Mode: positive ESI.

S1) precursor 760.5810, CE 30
(184.073, 100) C5H15NO4P+
(86.097, 9) C5H12N+
(760.581, 4) precursor
-> PC 34:1, C42H82NO8P, [M+H]+; phosphatidylcholine by its class-specific fragments. Only the total of carbons and double bonds is known. Retention 783 s.

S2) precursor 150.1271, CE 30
(150.127, 100) precursor
(121.088, 1) C8H11N+•
(135.104, 1) C9H13N+•
(68.044, 1)
-> The ion is C10H16N+. (p = 0.99). Retention 783 s.

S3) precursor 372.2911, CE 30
(372.291, 100) precursor
(268.299, 33) C18H38N+
(326.286, 17) C20H40NS+ loss of CH2O2
(95.086, 14) C7H11+
(83.086, 13) C6H11+
(81.070, 12) C6H9+
(87.027, 11) C4H7S+
(97.101, 11) C7H13+
(69.070, 11) C5H9+
(355.265, 9)
(76.022, 9) C2H6NS+
(109.101, 7) C8H13+
(67.055, 6) C5H7+
(101.042, 5) C5H9S+
(57.071, 5) C4H9+
(55.055, 5) C4H7+
(283.244, 5)
(269.302, 4)
(71.086, 4) C5H11+
(111.117, 4) C8H15+
(123.117, 3) C9H15+
(327.289, 3)
(58.996, 3) C2H3S+
(88.040, 3) C3H6NO2+
(116.053, 3) C5H10NS+
(86.990, 3) C3H3OS+
(309.260, 2) C20H37S+ loss of CH5NO2
(85.102, 2) C6H13+
(88.022, 2) C3H6NS+
(145.031, 2) C6H9O2S+
(137.132, 2) C10H17+
(55.018, 2) C3H3O+
(105.000, 2) C3H5O2S+
-> Likely formula C21H41NO2S ([M+H]+, ion C21H42NO2S+). (p = 0.92). Retention 784 s.
Possible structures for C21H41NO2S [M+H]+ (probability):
  CCCCCCCCCCCCCCCCCC1NC(C(=O)O)CS1 (in silico), p=0.20
  not listed, p=0.80

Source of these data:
Source: Homo sapiens
Sample metadata: material: colorectal cancer cells; method: positive mode, HSS T3 reversed phase; treatment: nicotinamide 10 mM for 6 h, then pyruvate deprivation; strain: RKO; time: 72 h pyruvate deprivation; chromatography: Reversed phase; ACQUITY UPLC HSS T3 (100 x 2.1mm,1.8um)
Dataset: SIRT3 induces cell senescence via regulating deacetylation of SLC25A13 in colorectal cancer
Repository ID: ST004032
